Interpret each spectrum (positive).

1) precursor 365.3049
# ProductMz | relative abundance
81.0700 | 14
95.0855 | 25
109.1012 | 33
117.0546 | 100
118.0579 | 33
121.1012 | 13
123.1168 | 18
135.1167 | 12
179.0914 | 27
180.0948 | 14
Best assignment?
Ion formula C23H41O3+; adduct and structure open. RT 11.2 min.
Assigned peaks: 135.1167 = C10H15+; 123.1168 = C9H15+; 117.0546 = C5H9O3+; 109.1012 = C8H13+; 95.0855 = C7H11+; 81.0700 = C6H9+

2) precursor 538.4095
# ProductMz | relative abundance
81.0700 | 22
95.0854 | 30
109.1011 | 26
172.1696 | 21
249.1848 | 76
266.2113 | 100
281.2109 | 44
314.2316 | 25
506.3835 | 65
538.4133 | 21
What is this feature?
Ion formula C31H56NO6+; adduct and structure open. RT 11.1 min.
Assigned peaks: 538.4133 = precursor; 506.3835 = C30H52NO5+ (loss of CH4O); 314.2316 = C17H32NO4+; 281.2109 = C17H29O3+; 266.2113 = C16H28NO2+; 249.1848 = C16H25O2+; 172.1696 = C10H22NO+; 109.1011 = C8H13+; 95.0854 = C7H11+; 81.0700 = C6H9+

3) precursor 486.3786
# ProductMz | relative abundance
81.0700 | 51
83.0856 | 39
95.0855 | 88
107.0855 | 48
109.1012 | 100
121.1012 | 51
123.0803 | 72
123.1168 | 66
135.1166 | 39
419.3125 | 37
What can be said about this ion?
Ion C27H52NO6+, likely [M+NH4]+ of C27H48O6; structure open. RT 11.1 min.
Assigned peaks: 135.1166 = C10H15+; 123.1168 = C9H15+; 109.1012 = C8H13+; 107.0855 = C8H11+; 95.0855 = C7H11+; 83.0856 = C6H11+; 81.0700 = C6H9+

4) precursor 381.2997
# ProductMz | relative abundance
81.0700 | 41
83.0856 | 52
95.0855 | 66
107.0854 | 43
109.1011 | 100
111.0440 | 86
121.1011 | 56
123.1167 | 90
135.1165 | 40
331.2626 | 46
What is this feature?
Ion formula C23H41O4+; adduct and structure open. RT 11.1 min.
Assigned peaks: 331.2626 = C22H35O2+ (loss of CH6O2); 135.1165 = C10H15+; 123.1167 = C9H15+; 111.0440 = C6H7O2+; 109.1011 = C8H13+; 107.0854 = C8H11+; 95.0855 = C7H11+; 83.0856 = C6H11+; 81.0700 = C6H9+

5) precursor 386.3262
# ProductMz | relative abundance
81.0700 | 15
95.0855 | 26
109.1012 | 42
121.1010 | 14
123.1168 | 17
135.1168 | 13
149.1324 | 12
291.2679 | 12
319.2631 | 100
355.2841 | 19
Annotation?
Ion formula C22H44NO4+; adduct and structure open. RT 11.1 min.
Assigned peaks: 355.2841 = C21H39O4+ (loss of CH5N); 319.2631 = C21H35O2+ (loss of CH9NO2); 291.2679 = C20H35O+ (loss of C2H9NO3); 149.1324 = C11H17+; 135.1168 = C10H15+; 123.1168 = C9H15+; 109.1012 = C8H13+; 95.0855 = C7H11+; 81.0700 = C6H9+

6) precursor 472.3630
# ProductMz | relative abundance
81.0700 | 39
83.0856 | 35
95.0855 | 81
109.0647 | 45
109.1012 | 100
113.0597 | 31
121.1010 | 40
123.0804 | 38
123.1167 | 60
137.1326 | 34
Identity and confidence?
Ion formula C26H50NO6+; adduct and structure open. RT 11.1 min.
Assigned peaks: 137.1326 = C10H17+; 123.1167 = C9H15+; 113.0597 = C6H9O2+; 109.1012 = C8H13+; 109.0647 = C7H9O+; 95.0855 = C7H11+; 83.0856 = C6H11+; 81.0700 = C6H9+

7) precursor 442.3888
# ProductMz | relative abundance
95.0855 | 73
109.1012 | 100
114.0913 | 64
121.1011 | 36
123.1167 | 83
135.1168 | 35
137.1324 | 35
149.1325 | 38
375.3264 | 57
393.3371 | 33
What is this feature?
Ion formula C26H52NO4+; adduct and structure open. RT 11.2 min.
Assigned peaks: 393.3371 = C25H45O3+ (loss of CH7NO); 375.3264 = C25H43O2+ (loss of CH9NO2); 149.1325 = C11H17+; 137.1324 = C10H17+; 135.1168 = C10H15+; 123.1167 = C9H15+; 109.1012 = C8H13+; 95.0855 = C7H11+

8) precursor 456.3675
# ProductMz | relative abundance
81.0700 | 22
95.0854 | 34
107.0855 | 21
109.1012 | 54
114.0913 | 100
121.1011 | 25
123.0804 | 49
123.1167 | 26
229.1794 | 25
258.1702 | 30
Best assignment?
Ion formula C26H50NO5+; adduct and structure open. RT 11.1 min.
Assigned peaks: 258.1702 = C13H24NO4+ (loss of C13H26O); 229.1794 = C13H25O3+; 123.1167 = C9H15+; 109.1012 = C8H13+; 107.0855 = C8H11+; 95.0854 = C7H11+; 81.0700 = C6H9+

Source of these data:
Source given for the study: environmental samples
Mass spectrometer: Q Exactive
Study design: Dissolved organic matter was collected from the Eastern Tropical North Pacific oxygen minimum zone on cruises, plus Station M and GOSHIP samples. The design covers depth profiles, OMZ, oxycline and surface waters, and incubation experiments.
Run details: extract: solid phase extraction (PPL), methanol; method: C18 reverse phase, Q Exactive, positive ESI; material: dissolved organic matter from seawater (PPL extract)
Project: Lab ETNP 2017 and 2018
Keywords: DOM, marine metabolomes
